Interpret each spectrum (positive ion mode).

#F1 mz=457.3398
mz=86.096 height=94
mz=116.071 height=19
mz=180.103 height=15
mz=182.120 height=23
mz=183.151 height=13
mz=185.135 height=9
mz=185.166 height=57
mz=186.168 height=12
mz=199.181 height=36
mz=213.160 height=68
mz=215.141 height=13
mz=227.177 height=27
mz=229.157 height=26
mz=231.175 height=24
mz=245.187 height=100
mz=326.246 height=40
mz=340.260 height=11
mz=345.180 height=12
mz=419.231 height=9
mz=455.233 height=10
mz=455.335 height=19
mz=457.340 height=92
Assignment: Likely formula C23H44N4O5 ([M+H]+, ion C23H45N4O5+). Estimated probability 0.95. It comes off at 219 s.
Fragment ions: 86.096 C5H12N+; 116.071 C5H10NO2+; 180.103 C10H14NO2+; 182.120 C10H16NO2+; 183.151 C10H19N2O+; 185.135 C14H17+; 185.166 C10H21N2O+; 199.181 C11H23N2O+; 213.160 C11H21N2O2+; 215.141 C10H19N2O3+; 227.177 C12H23N2O2+; 229.157 C11H21N2O3+; 231.175 C16H23O+; 245.187 C12H25N2O3+; 340.260 C18H34N3O3+; 457.340 precursor

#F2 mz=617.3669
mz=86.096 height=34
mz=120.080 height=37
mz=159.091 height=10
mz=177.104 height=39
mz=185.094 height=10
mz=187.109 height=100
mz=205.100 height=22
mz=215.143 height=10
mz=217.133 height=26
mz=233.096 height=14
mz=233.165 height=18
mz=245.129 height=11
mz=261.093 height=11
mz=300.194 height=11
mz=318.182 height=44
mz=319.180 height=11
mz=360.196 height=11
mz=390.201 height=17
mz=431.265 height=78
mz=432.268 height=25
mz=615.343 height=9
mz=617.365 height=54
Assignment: Likely formula C31H48N6O7 ([M+H]+, ion C31H49N6O7+). Likely class: Polypeptides. Estimated probability 0.95. It comes off at 231 s.
Fragment ions: 86.096 C5H12N+; 120.080 C8H10N+; 159.091 C10H11N2+; 177.104 C10H13N2O+; 185.094 C8H13N2O3+; 187.109 C8H15N2O3+; 215.143 C15H19O+; 233.096 C17H13O+; 233.165 C14H21N2O+; 245.129 C14H17N2O2+; 360.196 C19H26N3O4+; 617.365 precursor

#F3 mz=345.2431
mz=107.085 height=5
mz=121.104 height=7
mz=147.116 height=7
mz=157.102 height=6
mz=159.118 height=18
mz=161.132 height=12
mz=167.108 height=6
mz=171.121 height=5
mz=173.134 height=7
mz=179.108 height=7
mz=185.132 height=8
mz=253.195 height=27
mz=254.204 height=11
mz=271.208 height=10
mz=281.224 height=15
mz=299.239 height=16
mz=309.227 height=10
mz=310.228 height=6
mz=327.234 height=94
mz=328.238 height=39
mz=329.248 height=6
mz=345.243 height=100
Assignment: Ion formula C22H33O3+; adduct and structure open. Estimated probability 1.00. It comes off at 271 s.
Fragment ions: 107.085 C8H11+; 121.104 C9H13+; 147.116 C11H15+; 157.102 C12H13+; 159.118 C12H15+; 161.132 C12H17+; 167.108 C10H15O2+; 173.134 C13H17+; 179.108 C11H15O2+; 185.132 C14H17+; 253.195 C19H25+; 271.208 C19H27O+; 281.224 C21H29+; 299.239 C21H31O+; 327.234 C22H31O2+; 345.243 precursor

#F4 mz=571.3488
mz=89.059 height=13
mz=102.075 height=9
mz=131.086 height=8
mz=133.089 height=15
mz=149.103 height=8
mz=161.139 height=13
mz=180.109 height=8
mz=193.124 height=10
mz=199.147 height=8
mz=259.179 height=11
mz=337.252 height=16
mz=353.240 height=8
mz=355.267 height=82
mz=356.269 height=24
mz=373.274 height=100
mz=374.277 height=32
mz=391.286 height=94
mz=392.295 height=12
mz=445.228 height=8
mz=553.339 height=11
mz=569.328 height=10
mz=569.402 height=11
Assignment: Likely formula C30H50O10 ([M+H]+, ion C30H51O10+). Likely class: Steroids and steroid derivatives. Estimated probability 0.91. It comes off at 284 s.
Chance of each structure for C30H50O10 [M+H]+: 9% CC(CCC(=O)O)C1CCC2C3C(O)C(OC4OC(CO)C(O)C(O)C4O)C4CC(O)CCC4(C)C3CCC12C (in silico); 6% CC(CCC(=O)O)C1CCC2C3C(O)C(O)C4CC(OC5OC(CO)C(O)C(O)C5O)CCC4(C)C3CCC12C; 85% something else
Fragment ions: 89.059 C4H9O2+; 131.086 C10H11+; 193.124 C12H17O2+; 199.147 C15H19+; 373.274 C24H37O3+; 391.286 C24H39O4+; 553.339 C30H49O9+

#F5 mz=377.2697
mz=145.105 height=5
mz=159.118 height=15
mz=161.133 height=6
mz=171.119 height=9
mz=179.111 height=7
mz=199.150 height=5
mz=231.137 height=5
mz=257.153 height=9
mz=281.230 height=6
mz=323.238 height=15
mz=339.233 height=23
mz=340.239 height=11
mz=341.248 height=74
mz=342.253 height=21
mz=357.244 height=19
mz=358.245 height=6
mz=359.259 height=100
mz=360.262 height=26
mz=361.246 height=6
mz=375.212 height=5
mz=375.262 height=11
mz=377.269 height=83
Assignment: Ion formula C23H37O4+; adduct and structure open. Likely class: Steroids and steroid derivatives. Estimated probability 0.99. It comes off at 285 s.
Fragment ions: 159.118 C12H15+; 161.133 C12H17+; 171.119 C13H15+; 199.150 C15H19+; 231.137 C15H19O2+; 281.230 C21H29+; 323.238 C23H31O+; 341.248 C23H33O2+; 359.259 C23H35O3+; 377.269 precursor

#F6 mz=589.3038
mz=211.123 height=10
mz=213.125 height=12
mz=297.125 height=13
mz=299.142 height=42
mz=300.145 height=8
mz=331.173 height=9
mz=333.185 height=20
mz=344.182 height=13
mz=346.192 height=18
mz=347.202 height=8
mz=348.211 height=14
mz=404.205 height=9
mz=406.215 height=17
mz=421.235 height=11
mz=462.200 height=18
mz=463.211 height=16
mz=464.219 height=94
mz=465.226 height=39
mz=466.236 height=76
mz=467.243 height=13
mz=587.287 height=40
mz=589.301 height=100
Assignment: Likely formula C33H40N4O6 ([M+H]+, ion C33H41N4O6+). Likely class: Tetrapyrroles and derivatives. Estimated probability 0.91. It comes off at 295 s.
Fragment ions: 211.123 C14H15N2+; 213.125 C10H17N2O3+; 331.173 C23H23O2+; 344.182 C15H26N3O6+; 346.192 C22H24N3O+; 404.205 C22H30NO6+; 462.200 C26H28N3O5+; 463.211 C28H31O6+; 589.301 precursor

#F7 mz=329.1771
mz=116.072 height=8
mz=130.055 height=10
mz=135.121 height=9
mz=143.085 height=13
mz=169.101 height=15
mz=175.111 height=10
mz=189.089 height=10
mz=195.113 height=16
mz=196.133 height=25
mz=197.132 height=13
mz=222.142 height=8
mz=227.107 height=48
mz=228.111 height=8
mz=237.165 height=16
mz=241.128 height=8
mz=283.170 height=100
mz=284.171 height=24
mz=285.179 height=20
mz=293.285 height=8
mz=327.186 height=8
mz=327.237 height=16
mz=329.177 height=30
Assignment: Ion formula C20H25O4+; adduct and structure open. Estimated probability 0.96. It comes off at 296 s.
Fragment ions: 143.085 C11H11+; 169.101 C13H13+; 175.111 C12H15O+; 197.132 C15H17+; 227.107 C15H15O2+; 237.165 C18H21+; 283.170 C19H23O2+; 329.177 precursor

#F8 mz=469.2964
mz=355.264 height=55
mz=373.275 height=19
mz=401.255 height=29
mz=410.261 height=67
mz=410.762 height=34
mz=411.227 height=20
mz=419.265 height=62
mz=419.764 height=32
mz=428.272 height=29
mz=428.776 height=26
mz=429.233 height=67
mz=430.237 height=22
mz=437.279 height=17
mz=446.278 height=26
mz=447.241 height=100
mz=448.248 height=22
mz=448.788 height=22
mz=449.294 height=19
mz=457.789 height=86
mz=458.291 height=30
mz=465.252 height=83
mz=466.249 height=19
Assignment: Unassigned. It comes off at 307 s.

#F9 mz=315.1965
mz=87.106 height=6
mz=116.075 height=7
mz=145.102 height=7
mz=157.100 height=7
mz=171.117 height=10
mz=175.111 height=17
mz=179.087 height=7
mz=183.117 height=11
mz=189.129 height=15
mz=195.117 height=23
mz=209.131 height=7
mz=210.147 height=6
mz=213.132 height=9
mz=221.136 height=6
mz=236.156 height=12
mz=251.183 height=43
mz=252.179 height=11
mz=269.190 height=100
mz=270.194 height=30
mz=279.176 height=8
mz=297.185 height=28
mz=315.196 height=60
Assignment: Ion formula C20H27O3+; adduct and structure open. Likely class: Prenol lipids. Estimated probability 1.00. It comes off at 314 s.
Fragment ions: 145.102 C11H13+; 171.117 C13H15+; 175.111 C12H15O+; 183.117 C14H15+; 189.129 C13H17O+; 195.117 C15H15+; 251.183 C19H23+; 269.190 C19H25O+; 279.176 C20H23O+; 297.185 C20H25O2+; 315.196 precursor

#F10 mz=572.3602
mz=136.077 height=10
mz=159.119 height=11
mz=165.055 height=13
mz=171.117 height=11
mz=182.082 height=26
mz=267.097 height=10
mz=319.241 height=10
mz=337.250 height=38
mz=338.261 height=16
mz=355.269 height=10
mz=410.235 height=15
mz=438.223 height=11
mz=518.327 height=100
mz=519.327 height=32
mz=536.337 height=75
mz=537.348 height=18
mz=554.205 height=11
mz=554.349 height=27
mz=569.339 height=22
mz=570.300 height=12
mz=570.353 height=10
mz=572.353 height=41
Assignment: Ion formula C33H50NO7+; adduct and structure open. Likely class: Steroids and steroid derivatives. Estimated probability 0.90. It comes off at 330 s.
Fragment ions: 136.077 C8H10NO+; 165.055 C9H9O3+; 171.117 C13H15+; 182.082 C9H12NO3+; 319.241 C24H31+; 337.250 C24H33O+; 355.269 C24H35O2+; 410.235 C25H32NO4+; 518.327 C33H44NO4+; 536.337 C33H46NO5+; 554.349 C33H48NO6+

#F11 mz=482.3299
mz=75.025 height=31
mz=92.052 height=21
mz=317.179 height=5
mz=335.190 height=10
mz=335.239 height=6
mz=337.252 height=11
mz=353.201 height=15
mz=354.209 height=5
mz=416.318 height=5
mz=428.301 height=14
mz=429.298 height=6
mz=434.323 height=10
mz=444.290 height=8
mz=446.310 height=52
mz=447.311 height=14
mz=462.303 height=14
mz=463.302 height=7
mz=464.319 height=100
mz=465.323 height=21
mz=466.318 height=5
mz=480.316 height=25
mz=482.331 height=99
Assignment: Ion formula C27H48NO4S+; adduct and structure open. Likely class: Steroids and steroid derivatives. Estimated probability 0.97. It comes off at 338 s.
Fragment ions: 92.052 C3H10NS+; 317.179 C16H29O4S+; 337.252 C24H33O+; 354.209 C19H32NO3S+; 428.301 C27H42NOS+; 446.310 C27H44NO2S+; 464.319 C27H46NO3S+; 482.331 precursor

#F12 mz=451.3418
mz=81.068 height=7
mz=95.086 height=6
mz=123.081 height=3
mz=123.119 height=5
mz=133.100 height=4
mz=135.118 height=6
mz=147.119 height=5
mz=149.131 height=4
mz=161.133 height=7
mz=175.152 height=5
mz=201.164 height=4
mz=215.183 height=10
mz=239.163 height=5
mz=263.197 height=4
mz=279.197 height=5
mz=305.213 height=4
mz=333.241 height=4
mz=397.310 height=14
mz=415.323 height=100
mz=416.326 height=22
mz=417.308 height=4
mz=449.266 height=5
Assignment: Likely formula C27H46O5 ([M+H]+, ion C27H47O5+). Estimated probability 0.84. It comes off at 404 s.
Fragment ions: 81.068 C6H9+; 95.086 C7H11+; 123.119 C9H15+; 135.118 C10H15+; 147.119 C11H15+; 161.133 C12H17+; 201.164 C15H21+; 239.163 C14H23O3+; 279.197 C17H27O3+; 305.213 C19H29O3+; 397.310 C27H41O2+; 415.323 C27H43O3+

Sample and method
Organism or sample type: Mus musculus
Acquired on: maXis
Preparation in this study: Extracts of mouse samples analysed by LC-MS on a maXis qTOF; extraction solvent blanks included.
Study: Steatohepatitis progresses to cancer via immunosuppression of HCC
